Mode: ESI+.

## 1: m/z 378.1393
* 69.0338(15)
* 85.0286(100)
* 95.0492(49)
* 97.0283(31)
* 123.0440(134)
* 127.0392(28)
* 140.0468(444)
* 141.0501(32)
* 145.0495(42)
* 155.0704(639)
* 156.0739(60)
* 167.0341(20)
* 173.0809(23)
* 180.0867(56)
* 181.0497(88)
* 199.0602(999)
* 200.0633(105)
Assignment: Glucosyringic acid, COc1cc(C(=O)O)cc(OC)c1OC1OC(CO)C(O)C(O)C1O or a close isomer (C15H20O10, [M+NH4]+). Estimated probability 0.94. Retention 1.1 min.
Annotated peaks: m/z 199.0602 C9H11O5+; m/z 181.0497 C9H9O4+; m/z 180.0867 C6H14NO5+; m/z 155.0704 C8H11O3+; m/z 145.0495 C6H9O4+; m/z 140.0468 C7H8O3+•; m/z 123.0440 C7H7O2+; m/z 95.0492 C6H7O+; m/z 85.0286 C4H5O2+
Ranked candidates for C15H20O10 [M+NH4]+: 0.40 Glucosyringic acid, COc1cc(C(=O)O)cc(OC)c1OC1OC(CO)C(O)C(O)C1O; 0.12 Benzoic acid + 1O, 2MeO, O-Hex, COc1cc(C(=O)OC2OC(CO)C(O)C(O)C2O)cc(OC)c1O; 0.48 something else

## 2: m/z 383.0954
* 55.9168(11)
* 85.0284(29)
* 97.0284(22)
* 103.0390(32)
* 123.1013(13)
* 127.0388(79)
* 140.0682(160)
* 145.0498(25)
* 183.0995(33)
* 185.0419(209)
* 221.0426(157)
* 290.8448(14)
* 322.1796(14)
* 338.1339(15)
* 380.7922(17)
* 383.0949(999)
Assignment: Likely formula C15H20O10 ([M+Na]+, ion C15H20NaO10+). Estimated probability 0.95. Retention 1.1 min.
Annotated peaks: m/z 383.0949 C15H20NaO10+ precursor; m/z 221.0426 C9H10NaO5+; m/z 185.0419 C6H10NaO5+; m/z 183.0995 C8H16NaO3+; m/z 145.0498 C6H9O4+; m/z 127.0388 C6H7O3+; m/z 103.0390 C4H7O3+; m/z 97.0284 C5H5O2+; m/z 85.0284 C4H5O2+
Ranked candidates for C15H20O10 [M+Na]+: 0.06 Glucosyringic acid, COc1cc(C(=O)O)cc(OC)c1OC1OC(CO)C(O)C(O)C1O; 0.04 Benzoic acid + 1O, 2MeO, O-Hex, COc1cc(C(=O)OC2OC(CO)C(O)C(O)C2O)cc(OC)c1O; 0.90 something else

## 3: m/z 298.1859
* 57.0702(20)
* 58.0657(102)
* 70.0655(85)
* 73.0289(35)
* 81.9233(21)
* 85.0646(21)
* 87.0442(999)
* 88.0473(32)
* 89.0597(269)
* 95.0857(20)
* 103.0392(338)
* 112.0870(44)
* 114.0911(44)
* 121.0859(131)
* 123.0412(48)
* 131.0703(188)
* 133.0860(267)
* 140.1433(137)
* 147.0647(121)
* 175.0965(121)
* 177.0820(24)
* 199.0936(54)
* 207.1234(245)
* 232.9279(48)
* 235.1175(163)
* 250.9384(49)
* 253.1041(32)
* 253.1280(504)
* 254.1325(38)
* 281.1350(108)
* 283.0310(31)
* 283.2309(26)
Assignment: Likely formula C12H24O7 ([M+NH4]+, ion C12H28NO7+). Estimated probability 0.93. Retention 1.2 min.
Annotated peaks: m/z 253.1280 C10H21O7+; m/z 235.1175 C10H19O6+; m/z 207.1234 C9H19O5+; m/z 147.0647 C6H11O4+; m/z 133.0860 C6H13O3+; m/z 131.0703 C6H11O3+; m/z 121.0859 C5H13O3+; m/z 103.0392 C4H7O3+; m/z 89.0597 C4H9O2+; m/z 87.0442 C4H7O2+
Ranked candidates for C12H24O7 [M+NH4]+: 0.48 CCOC(=O)COCCOCCOCCOCCO; 0.52 something else

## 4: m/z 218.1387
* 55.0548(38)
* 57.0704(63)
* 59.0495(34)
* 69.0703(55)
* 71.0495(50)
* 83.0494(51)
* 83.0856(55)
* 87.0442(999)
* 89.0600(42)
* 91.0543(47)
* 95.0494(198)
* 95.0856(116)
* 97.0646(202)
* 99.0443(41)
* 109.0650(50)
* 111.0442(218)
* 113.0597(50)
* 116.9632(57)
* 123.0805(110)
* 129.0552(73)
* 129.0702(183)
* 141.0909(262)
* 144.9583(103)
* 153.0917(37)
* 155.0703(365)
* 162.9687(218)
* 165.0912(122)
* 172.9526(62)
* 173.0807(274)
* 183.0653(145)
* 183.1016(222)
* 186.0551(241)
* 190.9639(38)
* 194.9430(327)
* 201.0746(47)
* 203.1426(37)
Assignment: Likely formula C10H16O4 ([M+NH4]+, ion C10H20NO4+). Estimated probability 0.98. Retention 1.2 min.
Annotated peaks: m/z 183.1016 C10H15O3+; m/z 173.0807 C8H13O4+; m/z 165.0912 C10H13O2+; m/z 155.0703 C8H11O3+; m/z 141.0909 C8H13O2+; m/z 129.0702 C10H9+; m/z 129.0552 C6H9O3+; m/z 123.0805 C8H11O+; m/z 113.0597 C6H9O2+; m/z 111.0442 C6H7O2+; m/z 109.0650 C7H9O+; m/z 99.0443 C5H7O2+; m/z 97.0646 C6H9O+; m/z 95.0856 C7H11+; m/z 95.0494 C6H7O+; m/z 91.0543 C7H7+; m/z 89.0600 C4H9O2+; m/z 87.0442 C4H7O2+; m/z 83.0856 C6H11+; m/z 83.0494 C5H7O+; m/z 71.0495 C4H7O+; m/z 69.0703 C5H9+; m/z 57.0704 C4H9+

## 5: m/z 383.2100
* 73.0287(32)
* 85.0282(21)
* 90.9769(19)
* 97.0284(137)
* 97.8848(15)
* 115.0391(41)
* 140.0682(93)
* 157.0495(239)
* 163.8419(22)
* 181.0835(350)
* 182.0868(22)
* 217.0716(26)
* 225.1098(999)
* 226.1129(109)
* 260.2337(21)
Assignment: Unknown. Retention 1.3 min.

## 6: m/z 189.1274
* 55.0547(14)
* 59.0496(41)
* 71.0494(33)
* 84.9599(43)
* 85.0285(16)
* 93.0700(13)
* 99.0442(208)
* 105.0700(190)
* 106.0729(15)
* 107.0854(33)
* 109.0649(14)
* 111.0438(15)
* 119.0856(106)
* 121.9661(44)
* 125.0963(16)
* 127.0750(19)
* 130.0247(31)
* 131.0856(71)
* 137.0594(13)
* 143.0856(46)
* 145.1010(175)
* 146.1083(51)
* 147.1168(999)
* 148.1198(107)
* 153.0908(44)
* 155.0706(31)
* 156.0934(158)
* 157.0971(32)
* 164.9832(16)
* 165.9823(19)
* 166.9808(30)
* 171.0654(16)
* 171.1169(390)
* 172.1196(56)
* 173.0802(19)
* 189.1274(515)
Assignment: Ion formula C13H17O+; adduct and structure open. Estimated probability 1.00. Retention 1.3 min.
Annotated peaks: m/z 189.1274 C13H17O+ precursor; m/z 171.1169 C13H15+; m/z 156.0934 C12H12+•; m/z 147.1168 C11H15+; m/z 145.1010 C11H13+; m/z 143.0856 C11H11+; m/z 131.0856 C10H11+; m/z 119.0856 C9H11+; m/z 105.0700 C8H9+; m/z 59.0496 C3H7O+

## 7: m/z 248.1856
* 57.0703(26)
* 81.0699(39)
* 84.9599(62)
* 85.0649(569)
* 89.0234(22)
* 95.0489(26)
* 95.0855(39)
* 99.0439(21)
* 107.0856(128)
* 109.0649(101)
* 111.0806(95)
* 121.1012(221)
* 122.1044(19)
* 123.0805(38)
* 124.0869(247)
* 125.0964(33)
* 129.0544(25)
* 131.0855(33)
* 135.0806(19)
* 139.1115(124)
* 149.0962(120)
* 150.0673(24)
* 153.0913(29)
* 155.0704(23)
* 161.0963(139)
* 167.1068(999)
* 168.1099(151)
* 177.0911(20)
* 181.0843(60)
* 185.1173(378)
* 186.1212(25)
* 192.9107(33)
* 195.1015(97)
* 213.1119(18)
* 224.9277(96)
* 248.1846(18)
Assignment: Likely formula C12H22O4 ([M+NH4]+, ion C12H26NO4+). Estimated probability 0.92. Retention 1.3 min.
Annotated peaks: m/z 248.1846 C12H26NO4+ precursor; m/z 185.1173 C10H17O3+; m/z 167.1068 C10H15O2+; m/z 149.0962 C10H13O+; m/z 139.1115 C9H15O+; m/z 121.1012 C9H13+; m/z 111.0806 C7H11O+; m/z 109.0649 C7H9O+; m/z 107.0856 C8H11+; m/z 85.0649 C5H9O+

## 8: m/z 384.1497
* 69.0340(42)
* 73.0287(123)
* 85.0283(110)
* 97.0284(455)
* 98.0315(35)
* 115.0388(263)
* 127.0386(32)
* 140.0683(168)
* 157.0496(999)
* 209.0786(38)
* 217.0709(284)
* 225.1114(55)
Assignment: Likely formula C14H22O11 ([M+NH4]+, ion C14H26NO11+). Estimated probability 0.99. Retention 1.3 min.
Annotated peaks: m/z 225.1114 C12H17O4+; m/z 217.0709 C9H13O6+; m/z 157.0496 C7H9O4+; m/z 115.0388 C5H7O3+; m/z 97.0284 C5H5O2+; m/z 85.0283 C4H5O2+; m/z 73.0287 C3H5O2+; m/z 69.0340 C4H5O+

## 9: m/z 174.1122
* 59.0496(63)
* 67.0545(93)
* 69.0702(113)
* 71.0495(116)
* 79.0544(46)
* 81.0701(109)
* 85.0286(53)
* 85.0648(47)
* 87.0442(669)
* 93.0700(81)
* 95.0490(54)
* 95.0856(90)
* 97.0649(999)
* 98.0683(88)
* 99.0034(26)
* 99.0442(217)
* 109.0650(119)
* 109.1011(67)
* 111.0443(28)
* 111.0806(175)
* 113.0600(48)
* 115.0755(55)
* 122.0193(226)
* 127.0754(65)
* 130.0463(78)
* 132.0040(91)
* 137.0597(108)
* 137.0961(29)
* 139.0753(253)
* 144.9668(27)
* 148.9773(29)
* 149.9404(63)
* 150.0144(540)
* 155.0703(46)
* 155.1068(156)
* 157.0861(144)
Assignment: Likely formula C8H12O3 ([M+NH4]+, ion C8H16NO3+). Estimated probability 0.96. Retention 1.3 min.
Annotated peaks: m/z 157.0861 C8H13O3+; m/z 139.0753 C8H11O2+; m/z 127.0754 C7H11O2+; m/z 115.0755 C6H11O2+; m/z 113.0600 C6H9O2+; m/z 111.0806 C7H11O+; m/z 109.0650 C7H9O+; m/z 99.0442 C5H7O2+; m/z 97.0649 C6H9O+; m/z 95.0856 C7H11+; m/z 95.0490 C6H7O+; m/z 93.0700 C7H9+; m/z 87.0442 C4H7O2+; m/z 85.0648 C5H9O+; m/z 85.0286 C4H5O2+; m/z 81.0701 C6H9+; m/z 79.0544 C6H7+; m/z 71.0495 C4H7O+; m/z 69.0702 C5H9+; m/z 67.0545 C5H7+; m/z 59.0496 C3H7O+

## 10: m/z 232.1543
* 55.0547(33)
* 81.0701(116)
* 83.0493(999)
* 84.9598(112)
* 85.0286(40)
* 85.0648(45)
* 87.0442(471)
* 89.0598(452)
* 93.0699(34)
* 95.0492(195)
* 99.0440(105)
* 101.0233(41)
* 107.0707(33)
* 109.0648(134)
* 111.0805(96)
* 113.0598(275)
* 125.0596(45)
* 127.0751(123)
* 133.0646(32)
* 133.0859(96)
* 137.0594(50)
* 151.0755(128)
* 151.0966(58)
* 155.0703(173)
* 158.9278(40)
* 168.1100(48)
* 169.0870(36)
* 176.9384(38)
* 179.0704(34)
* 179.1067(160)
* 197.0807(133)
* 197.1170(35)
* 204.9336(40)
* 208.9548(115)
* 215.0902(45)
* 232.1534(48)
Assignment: Likely formula C11H18O4 ([M+NH4]+, ion C11H22NO4+). Estimated probability 0.98. Retention 1.4 min.
Annotated peaks: m/z 232.1534 C11H22NO4+ precursor; m/z 179.1067 C11H15O2+; m/z 155.0703 C8H11O3+; m/z 151.0966 C6H15O4+; m/z 151.0755 C9H11O2+; m/z 137.0594 C8H9O2+; m/z 133.0859 C6H13O3+; m/z 127.0751 C7H11O2+; m/z 125.0596 C7H9O2+; m/z 113.0598 C6H9O2+; m/z 111.0805 C7H11O+; m/z 109.0648 C7H9O+; m/z 101.0233 C4H5O3+; m/z 99.0440 C5H7O2+; m/z 95.0492 C6H7O+; m/z 89.0598 C4H9O2+; m/z 87.0442 C4H7O2+; m/z 85.0648 C5H9O+; m/z 85.0286 C4H5O2+; m/z 83.0493 C5H7O+; m/z 81.0701 C6H9+

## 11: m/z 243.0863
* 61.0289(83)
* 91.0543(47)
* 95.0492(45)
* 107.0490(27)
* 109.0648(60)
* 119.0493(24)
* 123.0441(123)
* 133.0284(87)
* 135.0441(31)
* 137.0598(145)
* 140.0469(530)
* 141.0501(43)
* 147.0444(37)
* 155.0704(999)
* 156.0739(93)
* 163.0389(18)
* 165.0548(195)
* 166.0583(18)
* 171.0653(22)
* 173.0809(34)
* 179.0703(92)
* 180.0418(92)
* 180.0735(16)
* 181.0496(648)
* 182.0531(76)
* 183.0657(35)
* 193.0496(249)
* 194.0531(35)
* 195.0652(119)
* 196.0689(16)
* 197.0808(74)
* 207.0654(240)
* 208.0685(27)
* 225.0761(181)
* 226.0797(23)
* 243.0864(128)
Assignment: Likely formula C11H14O6 ([M+H]+, ion C11H15O6+). Estimated probability 0.99. Retention 1.4 min.
Annotated peaks: m/z 243.0864 C11H15O6+ precursor; m/z 225.0761 C11H13O5+; m/z 207.0654 C11H11O4+; m/z 197.0808 C10H13O4+; m/z 195.0652 C10H11O4+; m/z 193.0496 C10H9O4+; m/z 181.0496 C9H9O4+; m/z 179.0703 C10H11O3+; m/z 165.0548 C9H9O3+; m/z 155.0704 C8H11O3+; m/z 140.0469 C7H8O3+•; m/z 137.0598 C8H9O2+; m/z 133.0284 C8H5O2+; m/z 123.0441 C7H7O2+; m/z 109.0648 C7H9O+; m/z 95.0492 C6H7O+; m/z 91.0543 C7H7+; m/z 61.0289 C2H5O2+
Ranked candidates for C11H14O6 [M+H]+: 0.48 2,3-dihydroxy-1-(4-hydroxy-3,5-dimethoxyphenyl)propan-1-one, COc1cc(C(=O)C(O)CO)cc(OC)c1O; 0.04 methyl 2-hydroxy-2-(4-hydroxy-3,5-dimethoxyphenyl)acetate, COC(=O)C(O)c1cc(OC)c(O)c(OC)c1; 0.48 something else

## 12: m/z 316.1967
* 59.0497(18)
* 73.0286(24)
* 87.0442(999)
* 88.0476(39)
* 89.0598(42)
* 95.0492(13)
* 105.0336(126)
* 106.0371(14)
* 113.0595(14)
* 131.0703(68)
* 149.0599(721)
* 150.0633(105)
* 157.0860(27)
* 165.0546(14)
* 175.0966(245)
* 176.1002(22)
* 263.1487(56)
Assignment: No confident match or formula. Retention 1.4 min.

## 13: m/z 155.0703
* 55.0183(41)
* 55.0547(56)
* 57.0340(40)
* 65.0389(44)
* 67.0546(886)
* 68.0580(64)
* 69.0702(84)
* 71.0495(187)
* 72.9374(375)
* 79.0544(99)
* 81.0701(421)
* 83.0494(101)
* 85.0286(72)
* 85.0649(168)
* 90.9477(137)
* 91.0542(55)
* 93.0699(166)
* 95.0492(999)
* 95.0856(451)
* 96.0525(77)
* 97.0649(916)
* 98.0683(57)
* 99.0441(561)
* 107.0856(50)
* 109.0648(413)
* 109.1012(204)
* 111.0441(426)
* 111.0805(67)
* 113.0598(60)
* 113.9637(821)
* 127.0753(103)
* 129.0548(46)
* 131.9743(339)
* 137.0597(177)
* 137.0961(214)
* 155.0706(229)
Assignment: Ion formula C8H11O3+; adduct and structure open. Estimated probability 1.00. Retention 1.4 min.
Annotated peaks: m/z 155.0706 C8H11O3+ precursor; m/z 137.0597 C8H9O2+; m/z 129.0548 C6H9O3+; m/z 127.0753 C7H11O2+; m/z 113.0598 C6H9O2+; m/z 111.0805 C7H11O+; m/z 111.0441 C6H7O2+; m/z 109.0648 C7H9O+; m/z 99.0441 C5H7O2+; m/z 97.0649 C6H9O+; m/z 95.0492 C6H7O+; m/z 93.0699 C7H9+; m/z 91.0542 C7H7+; m/z 85.0649 C5H9O+; m/z 85.0286 C4H5O2+; m/z 83.0494 C5H7O+; m/z 81.0701 C6H9+; m/z 79.0544 C6H7+; m/z 71.0495 C4H7O+; m/z 69.0702 C5H9+; m/z 67.0546 C5H7+; m/z 65.0389 C5H5+; m/z 57.0340 C3H5O+; m/z 55.0547 C4H7+; m/z 55.0183 C3H3O+

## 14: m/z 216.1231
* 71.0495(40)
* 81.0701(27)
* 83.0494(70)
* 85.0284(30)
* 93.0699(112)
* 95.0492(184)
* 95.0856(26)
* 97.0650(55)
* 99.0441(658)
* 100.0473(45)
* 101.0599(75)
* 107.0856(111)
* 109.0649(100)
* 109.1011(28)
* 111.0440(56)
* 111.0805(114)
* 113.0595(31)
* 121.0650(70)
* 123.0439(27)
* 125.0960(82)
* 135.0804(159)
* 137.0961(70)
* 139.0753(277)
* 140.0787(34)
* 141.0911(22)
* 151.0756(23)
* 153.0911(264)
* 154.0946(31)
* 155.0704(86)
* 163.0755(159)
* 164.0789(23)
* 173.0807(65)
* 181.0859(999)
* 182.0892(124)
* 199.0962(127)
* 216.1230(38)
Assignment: Likely formula C10H14O4 ([M+NH4]+, ion C10H18NO4+). Estimated probability 1.00. Retention 1.4 min.
Annotated peaks: m/z 216.1230 C10H18NO4+ precursor; m/z 199.0962 C10H15O4+; m/z 181.0859 C10H13O3+; m/z 173.0807 C8H13O4+; m/z 163.0755 C10H11O2+; m/z 155.0704 C8H11O3+; m/z 153.0911 C9H13O2+; m/z 139.0753 C8H11O2+; m/z 137.0961 C9H13O+; m/z 135.0804 C9H11O+; m/z 125.0960 C8H13O+; m/z 121.0650 C8H9O+; m/z 111.0805 C7H11O+; m/z 111.0440 C6H7O2+; m/z 109.0649 C7H9O+; m/z 107.0856 C8H11+; m/z 101.0599 C5H9O2+; m/z 99.0441 C5H7O2+; m/z 97.0650 C6H9O+; m/z 95.0492 C6H7O+; m/z 93.0699 C7H9+; m/z 83.0494 C5H7O+; m/z 71.0495 C4H7O+
Ranked candidates for C10H14O4 [M+NH4]+: 0.23 1-(2-methyl-5-oxooxolan-2-yl)pentane-1,4-dione, CC(=O)CCC(=O)C1(C)CCC(=O)O1; 0.03 CC1C2OC3(C)CC(=O)C1CC3(O)O2; 0.74 something else

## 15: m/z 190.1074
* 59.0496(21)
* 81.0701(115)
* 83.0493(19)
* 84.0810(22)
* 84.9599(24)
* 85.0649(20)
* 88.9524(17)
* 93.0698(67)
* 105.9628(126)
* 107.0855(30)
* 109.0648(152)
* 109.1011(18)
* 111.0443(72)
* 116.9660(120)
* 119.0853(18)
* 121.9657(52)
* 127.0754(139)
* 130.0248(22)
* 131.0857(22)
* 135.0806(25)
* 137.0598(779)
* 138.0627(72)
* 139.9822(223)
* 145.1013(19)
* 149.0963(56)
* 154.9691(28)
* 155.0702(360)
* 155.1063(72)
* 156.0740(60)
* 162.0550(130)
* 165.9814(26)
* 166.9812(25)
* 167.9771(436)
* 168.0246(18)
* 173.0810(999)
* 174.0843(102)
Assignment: Likely formula C8H12O4 ([M+NH4]+, ion C8H16NO4+). Estimated probability 0.95. Retention 1.4 min.
Annotated peaks: m/z 173.0810 C8H13O4+; m/z 155.0702 C8H11O3+; m/z 137.0598 C8H9O2+; m/z 127.0754 C7H11O2+; m/z 111.0443 C6H7O2+; m/z 109.0648 C7H9O+; m/z 93.0698 C7H9+; m/z 81.0701 C6H9+

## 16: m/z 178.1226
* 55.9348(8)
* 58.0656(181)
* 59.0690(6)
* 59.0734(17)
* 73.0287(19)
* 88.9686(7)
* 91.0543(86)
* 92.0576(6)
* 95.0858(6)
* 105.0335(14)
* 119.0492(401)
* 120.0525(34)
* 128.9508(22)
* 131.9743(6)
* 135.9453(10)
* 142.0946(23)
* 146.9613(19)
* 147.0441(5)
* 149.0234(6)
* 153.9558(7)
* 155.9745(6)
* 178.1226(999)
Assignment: Ion formula C11H16NO+; adduct and structure open. Estimated probability 1.00. Retention 1.5 min.
Annotated peaks: m/z 178.1226 C11H16NO+ precursor; m/z 119.0492 C8H7O+; m/z 91.0543 C7H7+; m/z 58.0656 C3H8N+
Ranked candidates for C11H16NO [M]+: 0.34 (3-formylphenyl)methyl-trimethylazanium, C[N+](C)(C)Cc1cccc(C=O)c1; 0.27 (2-formylphenyl)methyl-trimethylazanium, C[N+](C)(C)Cc1ccccc1C=O; 0.16 trimethyl(phenacyl)azanium, C[N+](C)(C)CC(=O)c1ccccc1; 0.04 (4-formylphenyl)methyl-trimethylazanium, C[N+](C)(C)Cc1ccc(C=O)cc1; 0.19 something else

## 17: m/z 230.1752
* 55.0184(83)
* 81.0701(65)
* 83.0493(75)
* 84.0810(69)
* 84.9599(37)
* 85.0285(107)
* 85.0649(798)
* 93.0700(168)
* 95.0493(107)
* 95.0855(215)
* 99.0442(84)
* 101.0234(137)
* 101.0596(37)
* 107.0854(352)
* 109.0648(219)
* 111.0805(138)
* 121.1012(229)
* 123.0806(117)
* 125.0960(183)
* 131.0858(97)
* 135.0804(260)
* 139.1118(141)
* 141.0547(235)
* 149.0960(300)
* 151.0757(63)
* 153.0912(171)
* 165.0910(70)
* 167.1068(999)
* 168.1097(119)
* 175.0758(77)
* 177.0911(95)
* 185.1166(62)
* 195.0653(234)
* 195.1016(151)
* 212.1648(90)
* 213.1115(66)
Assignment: Ion formula C12H24NO3+; adduct and structure open. Estimated probability 0.99. Retention 1.5 min.
Annotated peaks: m/z 212.1648 C12H22NO2+; m/z 185.1166 C10H17O3+; m/z 167.1068 C10H15O2+; m/z 153.0912 C9H13O2+; m/z 149.0960 C10H13O+; m/z 139.1118 C9H15O+; m/z 135.0804 C9H11O+; m/z 131.0858 C10H11+; m/z 125.0960 C8H13O+; m/z 123.0806 C8H11O+; m/z 121.1012 C9H13+; m/z 111.0805 C7H11O+; m/z 109.0648 C7H9O+; m/z 107.0854 C8H11+; m/z 101.0234 C4H5O3+; m/z 99.0442 C5H7O2+; m/z 95.0855 C7H11+; m/z 95.0493 C6H7O+; m/z 93.0700 C7H9+; m/z 85.0649 C5H9O+; m/z 85.0285 C4H5O2+; m/z 83.0493 C5H7O+; m/z 81.0701 C6H9+; m/z 55.0184 C3H3O+

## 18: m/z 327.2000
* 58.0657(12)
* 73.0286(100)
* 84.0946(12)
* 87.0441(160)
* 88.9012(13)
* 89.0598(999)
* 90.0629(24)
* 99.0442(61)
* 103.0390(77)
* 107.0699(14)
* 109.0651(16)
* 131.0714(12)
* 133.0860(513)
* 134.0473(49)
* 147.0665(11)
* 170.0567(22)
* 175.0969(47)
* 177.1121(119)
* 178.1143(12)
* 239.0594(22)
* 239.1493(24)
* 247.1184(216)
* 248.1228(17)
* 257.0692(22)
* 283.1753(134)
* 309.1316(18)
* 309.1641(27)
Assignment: [M+H]+ of C14H30O8: heptaethylene glycol, OCCOCCOCCOCCOCCOCCOCCO. Class: Organooxygen compounds. Estimated probability 0.95. Retention 1.5 min.
Annotated peaks: m/z 283.1753 C12H27O7+; m/z 247.1184 C11H19O6+; m/z 177.1121 C8H17O4+; m/z 175.0969 C8H15O4+; m/z 133.0860 C6H13O3+; m/z 103.0390 C4H7O3+; m/z 99.0442 C5H7O2+; m/z 89.0598 C4H9O2+; m/z 87.0441 C4H7O2+; m/z 73.0286 C3H5O2+
Ranked candidates for C14H30O8 [M+H]+: 0.95 heptaethylene glycol, OCCOCCOCCOCCOCCOCCOCCO; 0.05 something else

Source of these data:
Instrument: Q Exactive
Run type: medium control
Extract: ethanol-water (9:1)
Method: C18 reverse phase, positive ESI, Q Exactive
